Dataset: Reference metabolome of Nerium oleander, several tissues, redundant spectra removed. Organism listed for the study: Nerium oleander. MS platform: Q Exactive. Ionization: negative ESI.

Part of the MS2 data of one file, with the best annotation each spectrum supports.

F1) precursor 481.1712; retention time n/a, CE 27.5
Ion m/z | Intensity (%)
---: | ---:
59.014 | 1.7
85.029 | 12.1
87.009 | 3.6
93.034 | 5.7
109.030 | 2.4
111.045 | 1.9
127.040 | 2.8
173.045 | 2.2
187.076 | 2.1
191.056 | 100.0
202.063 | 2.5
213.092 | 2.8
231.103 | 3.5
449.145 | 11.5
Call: Ion C23H29O11-, likely [M-H]- of C23H30O11; structure open. Class: Organooxygen compounds.
Annotated peaks: m/z 85.029 C4H5O2- | m/z 93.034 C6H5O- | m/z 191.056 C7H11O6- | m/z 449.145 C22H25O10- (CH4O lost)

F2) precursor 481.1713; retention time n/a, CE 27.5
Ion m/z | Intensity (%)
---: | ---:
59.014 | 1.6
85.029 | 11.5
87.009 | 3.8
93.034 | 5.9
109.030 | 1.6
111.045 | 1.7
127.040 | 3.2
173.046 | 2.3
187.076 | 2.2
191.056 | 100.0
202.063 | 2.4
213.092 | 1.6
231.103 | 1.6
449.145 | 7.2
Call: Ion C23H29O11-, likely [M-H]- of C23H30O11; structure open. Class: Organooxygen compounds.
Annotated peaks: m/z 85.029 C4H5O2- | m/z 93.034 C6H5O- | m/z 191.056 C7H11O6- | m/z 449.145 C22H25O10- (CH4O lost)

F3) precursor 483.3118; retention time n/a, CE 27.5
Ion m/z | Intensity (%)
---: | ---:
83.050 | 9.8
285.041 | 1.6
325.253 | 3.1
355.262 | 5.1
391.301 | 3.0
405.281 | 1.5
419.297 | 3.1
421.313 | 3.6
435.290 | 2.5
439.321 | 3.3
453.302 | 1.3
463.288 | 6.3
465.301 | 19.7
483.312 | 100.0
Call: The ion is C30H43O5-.
Annotated peaks: m/z 83.050 C5H7O- | m/z 325.253 C23H33O- | m/z 391.301 C28H39O- (C2H4O4 lost) | m/z 419.297 C29H39O2- (CH2O2 + H2O lost) | m/z 435.290 C29H39O3- (CH4O2 lost) | m/z 439.321 C29H43O3- (CO2 lost) | m/z 453.302 C29H41O4- (CH2O lost) | m/z 465.301 C30H41O4- (H2O lost) | m/z 483.312 C30H43O5- (precursor)

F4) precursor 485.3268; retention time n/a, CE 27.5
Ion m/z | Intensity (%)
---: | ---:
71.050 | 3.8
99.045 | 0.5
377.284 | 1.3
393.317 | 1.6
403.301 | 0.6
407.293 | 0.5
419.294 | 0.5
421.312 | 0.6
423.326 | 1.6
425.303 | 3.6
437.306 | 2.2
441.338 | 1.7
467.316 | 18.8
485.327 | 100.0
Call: The ion is C30H45O5-. Class: Prenol lipids.
Annotated peaks: m/z 71.050 C4H7O- | m/z 377.284 C27H37O- | m/z 393.317 C28H41O- (C2H4O4 lost) | m/z 423.326 C29H43O2- (CH2O3 lost) | m/z 437.306 C29H41O3- (CH4O2 lost) | m/z 441.338 C29H45O3- (CO2 lost) | m/z 467.316 C30H43O4- (H2O lost) | m/z 485.327 C30H45O5- (precursor)

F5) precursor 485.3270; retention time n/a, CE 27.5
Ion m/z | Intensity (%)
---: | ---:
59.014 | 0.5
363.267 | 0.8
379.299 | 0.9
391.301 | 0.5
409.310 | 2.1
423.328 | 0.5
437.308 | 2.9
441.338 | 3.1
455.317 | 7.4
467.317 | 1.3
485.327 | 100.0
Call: The ion is C30H45O5-.
Annotated peaks: m/z 59.014 C2H3O2- | m/z 391.301 C28H39O- (C2H6O4 lost) | m/z 409.310 C28H41O2- (C2H4O3 lost) | m/z 423.328 C29H43O2- (CH2O3 lost) | m/z 441.338 C29H45O3- (CO2 lost) | m/z 455.317 C29H43O4- (CH2O lost) | m/z 467.317 C30H43O4- (H2O lost) | m/z 485.327 C30H45O5- (precursor)

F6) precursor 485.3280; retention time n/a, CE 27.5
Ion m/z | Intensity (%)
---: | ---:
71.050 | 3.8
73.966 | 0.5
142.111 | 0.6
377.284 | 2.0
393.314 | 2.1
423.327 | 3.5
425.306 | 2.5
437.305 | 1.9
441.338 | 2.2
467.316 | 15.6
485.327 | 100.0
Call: The ion is C30H45O5-. Class: Prenol lipids.
Annotated peaks: m/z 71.050 C4H7O- | m/z 377.284 C27H37O- | m/z 423.327 C29H43O2- (CH2O3 lost) | m/z 425.306 C28H41O3- (C2H4O2 lost) | m/z 437.305 C29H41O3- (CH4O2 lost) | m/z 441.338 C29H45O3- (CO2 lost) | m/z 467.316 C30H43O4- (H2O lost) | m/z 485.327 C30H45O5- (precursor)

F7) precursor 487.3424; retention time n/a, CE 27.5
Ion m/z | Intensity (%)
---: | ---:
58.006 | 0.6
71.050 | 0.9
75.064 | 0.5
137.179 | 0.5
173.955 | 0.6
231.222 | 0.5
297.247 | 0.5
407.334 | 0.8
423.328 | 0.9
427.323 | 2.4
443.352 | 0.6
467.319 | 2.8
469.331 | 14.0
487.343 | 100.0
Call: The ion is C30H47O5-. Class: Prenol lipids.
Annotated peaks: m/z 71.050 C4H7O- | m/z 427.323 C28H43O3- (C2H4O2 lost) | m/z 443.352 C29H47O3- (CO2 lost) | m/z 469.331 C30H45O4- (H2O lost) | m/z 487.343 C30H47O5- (precursor)

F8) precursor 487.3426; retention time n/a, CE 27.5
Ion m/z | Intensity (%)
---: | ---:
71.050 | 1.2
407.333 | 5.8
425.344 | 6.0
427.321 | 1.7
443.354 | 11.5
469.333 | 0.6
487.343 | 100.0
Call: The ion is C30H47O5-. Class: Prenol lipids.
Annotated peaks: m/z 71.050 C4H7O- | m/z 407.333 C29H43O- (CH4O4 lost) | m/z 425.344 C29H45O2- (CH2O3 lost) | m/z 427.321 C28H43O3- (C2H4O2 lost) | m/z 443.354 C29H47O3- (CO2 lost) | m/z 469.333 C30H45O4- (H2O lost) | m/z 487.343 C30H47O5- (precursor)

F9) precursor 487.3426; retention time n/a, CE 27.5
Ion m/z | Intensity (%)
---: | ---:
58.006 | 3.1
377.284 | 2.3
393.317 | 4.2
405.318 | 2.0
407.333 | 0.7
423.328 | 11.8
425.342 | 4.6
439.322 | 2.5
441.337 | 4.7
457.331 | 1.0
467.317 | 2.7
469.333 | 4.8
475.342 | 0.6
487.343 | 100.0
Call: The ion is C30H47O5-. Class: Prenol lipids.
Annotated peaks: m/z 377.284 C27H37O- | m/z 393.317 C28H41O- (C2H6O4 lost) | m/z 407.333 C29H43O- (CH4O4 lost) | m/z 423.328 C29H43O2- (CH2O2 + H2O lost) | m/z 425.342 C29H45O2- (CH2O3 lost) | m/z 439.322 C29H43O3- (CH4O2 lost) | m/z 441.337 C29H45O3- (CH2O2 lost) | m/z 457.331 C29H45O4- (CH2O lost) | m/z 469.333 C30H45O4- (H2O lost) | m/z 487.343 C30H47O5- (precursor)

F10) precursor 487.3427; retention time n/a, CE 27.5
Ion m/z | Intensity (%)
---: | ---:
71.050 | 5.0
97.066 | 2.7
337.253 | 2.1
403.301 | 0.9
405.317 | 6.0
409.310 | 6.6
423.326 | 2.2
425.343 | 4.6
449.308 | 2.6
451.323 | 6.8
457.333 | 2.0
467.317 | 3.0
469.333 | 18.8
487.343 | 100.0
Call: The ion is C30H47O5-. Class: Prenol lipids.
Annotated peaks: m/z 71.050 C4H7O- | m/z 97.066 C6H9O- | m/z 337.253 C24H33O- | m/z 403.301 C29H39O- (CH8O4 lost) | m/z 405.317 C29H41O- (CH6O4 lost) | m/z 409.310 C28H41O2- (C2H6O3 lost) | m/z 423.326 C29H43O2- (CH2O2 + H2O lost) | m/z 425.343 C29H45O2- (CH2O3 lost) | m/z 451.323 C30H43O3- (2 H2O lost) | m/z 457.333 C29H45O4- (CH2O lost) | m/z 469.333 C30H45O4- (H2O lost) | m/z 487.343 C30H47O5- (precursor)

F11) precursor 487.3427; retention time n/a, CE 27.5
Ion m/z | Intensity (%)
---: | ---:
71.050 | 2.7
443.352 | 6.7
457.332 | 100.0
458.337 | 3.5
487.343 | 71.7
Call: The ion is C30H47O5-.
Annotated peaks: m/z 443.352 C29H47O3- (CO2 lost) | m/z 457.332 C29H45O4- (CH2O lost) | m/z 487.343 C30H47O5- (precursor)

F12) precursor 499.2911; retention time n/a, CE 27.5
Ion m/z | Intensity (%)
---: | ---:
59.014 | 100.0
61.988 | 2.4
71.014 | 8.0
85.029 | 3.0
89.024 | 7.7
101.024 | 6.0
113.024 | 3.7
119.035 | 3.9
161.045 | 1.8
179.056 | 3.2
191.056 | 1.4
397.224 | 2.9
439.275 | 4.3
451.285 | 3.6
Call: Ion C26H43O9-, likely [M-H]- of C26H44O9; structure open. Class: Prenol lipids.
Annotated peaks: m/z 59.014 C2H3O2- | m/z 71.014 C3H3O2- | m/z 89.024 C3H5O3- | m/z 101.024 C4H5O3-

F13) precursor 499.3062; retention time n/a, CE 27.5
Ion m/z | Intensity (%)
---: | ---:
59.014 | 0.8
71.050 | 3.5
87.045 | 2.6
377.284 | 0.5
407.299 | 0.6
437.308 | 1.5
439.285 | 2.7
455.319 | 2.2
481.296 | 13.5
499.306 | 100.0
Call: The ion is C30H43O6-.
Annotated peaks: m/z 59.014 C2H3O2- | m/z 71.050 C4H7O- | m/z 87.045 C4H7O2- | m/z 439.285 C28H39O4- (C2H4O2 lost) | m/z 481.296 C30H41O5- (H2O lost) | m/z 499.306 C30H43O6- (precursor)

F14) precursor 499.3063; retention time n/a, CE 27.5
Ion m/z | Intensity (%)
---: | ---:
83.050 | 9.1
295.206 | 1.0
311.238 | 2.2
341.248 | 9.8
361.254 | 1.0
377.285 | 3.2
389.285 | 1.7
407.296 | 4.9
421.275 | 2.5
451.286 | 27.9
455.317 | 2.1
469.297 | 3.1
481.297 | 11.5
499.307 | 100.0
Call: Ion C30H43O6-, likely [M-H]- of C30H44O6; structure open.
Annotated peaks: m/z 83.050 C5H7O- | m/z 311.238 C22H31O- | m/z 341.248 C23H33O2- | m/z 377.285 C27H37O- | m/z 389.285 C28H37O- | m/z 407.296 C28H39O2- (C2H4O4 lost) | m/z 421.275 C28H37O3- (C2H6O3 lost) | m/z 451.286 C29H39O4- (CH4O2 lost) | m/z 455.317 C29H43O4- (CO2 lost) | m/z 481.297 C30H41O5- (H2O lost) | m/z 499.307 C30H43O6- (precursor)

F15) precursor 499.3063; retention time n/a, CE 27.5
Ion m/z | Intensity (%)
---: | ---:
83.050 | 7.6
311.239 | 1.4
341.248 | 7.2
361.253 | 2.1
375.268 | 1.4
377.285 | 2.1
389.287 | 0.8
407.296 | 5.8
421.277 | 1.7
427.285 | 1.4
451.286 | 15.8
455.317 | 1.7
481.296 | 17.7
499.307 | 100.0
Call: Ion C30H43O6-, likely [M-H]- of C30H44O6; structure open.
Annotated peaks: m/z 83.050 C5H7O- | m/z 311.239 C22H31O- | m/z 341.248 C23H33O2- | m/z 361.253 C26H33O- | m/z 375.268 C27H35O- | m/z 377.285 C27H37O- | m/z 407.296 C28H39O2- (C2H4O4 lost) | m/z 427.285 C27H39O4- (C3H4O2 lost) | m/z 451.286 C29H39O4- (CH4O2 lost) | m/z 455.317 C29H43O4- (CO2 lost) | m/z 481.296 C30H41O5- (H2O lost) | m/z 499.307 C30H43O6- (precursor)

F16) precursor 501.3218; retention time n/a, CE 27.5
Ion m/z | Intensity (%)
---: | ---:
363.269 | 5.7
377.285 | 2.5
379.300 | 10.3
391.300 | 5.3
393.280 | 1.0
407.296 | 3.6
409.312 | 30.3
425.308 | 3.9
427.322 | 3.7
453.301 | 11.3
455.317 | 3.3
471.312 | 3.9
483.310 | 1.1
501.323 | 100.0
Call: The ion is C30H45O6-.
Annotated peaks: m/z 363.269 C26H35O- | m/z 377.285 C27H37O- | m/z 379.300 C27H39O- | m/z 391.300 C28H39O- | m/z 407.296 C28H39O2- (C2H6O4 lost) | m/z 409.312 C28H41O2- (C2H4O4 lost) | m/z 427.322 C28H43O3- (C2H2O3 lost) | m/z 453.301 C29H41O4- (CH4O2 lost) | m/z 455.317 C29H43O4- (CH2O2 lost) | m/z 471.312 C29H43O5- (CH2O lost) | m/z 501.323 C30H45O6- (precursor)

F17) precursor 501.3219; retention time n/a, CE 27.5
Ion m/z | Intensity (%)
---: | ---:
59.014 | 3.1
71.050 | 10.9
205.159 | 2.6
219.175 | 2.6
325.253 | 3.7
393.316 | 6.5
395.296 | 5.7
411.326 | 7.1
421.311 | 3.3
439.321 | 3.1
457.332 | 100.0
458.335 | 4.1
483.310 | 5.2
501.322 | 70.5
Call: The ion is C30H45O6-.
Annotated peaks: m/z 71.050 C4H7O- | m/z 393.316 C28H41O- | m/z 395.296 C27H39O2- | m/z 411.326 C28H43O2- (C2H2O4 lost) | m/z 457.332 C29H45O4- (CO2 lost) | m/z 483.310 C30H43O5- (H2O lost) | m/z 501.322 C30H45O6- (precursor)

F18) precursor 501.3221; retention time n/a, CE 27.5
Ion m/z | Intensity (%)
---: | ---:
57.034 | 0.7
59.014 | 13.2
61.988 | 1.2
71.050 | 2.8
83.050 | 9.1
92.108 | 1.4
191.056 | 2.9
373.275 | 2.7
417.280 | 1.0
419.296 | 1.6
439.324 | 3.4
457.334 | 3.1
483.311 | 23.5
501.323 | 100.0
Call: The ion is C30H45O6-.
Annotated peaks: m/z 59.014 C2H3O2- | m/z 71.050 C4H7O- | m/z 83.050 C5H7O- | m/z 191.056 C7H11O6- | m/z 373.275 C24H37O3- | m/z 417.280 C29H37O2- (CH8O4 lost) | m/z 419.296 C29H39O2- (CH6O4 lost) | m/z 483.311 C30H43O5- (H2O lost) | m/z 501.323 C30H45O6- (precursor)

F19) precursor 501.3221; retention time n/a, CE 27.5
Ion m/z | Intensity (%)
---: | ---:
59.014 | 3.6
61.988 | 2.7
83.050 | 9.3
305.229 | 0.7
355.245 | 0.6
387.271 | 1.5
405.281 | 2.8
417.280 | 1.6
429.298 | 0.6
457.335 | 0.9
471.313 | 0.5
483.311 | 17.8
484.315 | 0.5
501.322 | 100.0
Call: The ion is C30H45O6-.
Annotated peaks: m/z 59.014 C2H3O2- | m/z 83.050 C5H7O- | m/z 405.281 C28H37O2- (C2H8O4 lost) | m/z 417.280 C29H37O2- (CH8O4 lost) | m/z 483.311 C30H43O5- (H2O lost) | m/z 501.322 C30H45O6- (precursor)

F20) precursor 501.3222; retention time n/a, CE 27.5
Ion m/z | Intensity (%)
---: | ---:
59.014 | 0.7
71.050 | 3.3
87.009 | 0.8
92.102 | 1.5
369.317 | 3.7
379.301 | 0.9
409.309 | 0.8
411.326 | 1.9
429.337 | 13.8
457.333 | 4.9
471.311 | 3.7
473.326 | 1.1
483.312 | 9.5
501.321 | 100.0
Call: The ion is C30H45O6-.
Annotated peaks: m/z 59.014 C2H3O2- | m/z 71.050 C4H7O- | m/z 87.009 C3H3O3- | m/z 379.301 C27H39O- | m/z 411.326 C28H43O2- (C2H2O4 lost) | m/z 429.337 C28H45O3- (C2O3 lost) | m/z 457.333 C29H45O4- (CO2 lost) | m/z 471.311 C29H43O5- (CH2O lost) | m/z 473.326 C29H45O5- (CO lost) | m/z 483.312 C30H43O5- (H2O lost) | m/z 501.321 C30H45O6- (precursor)
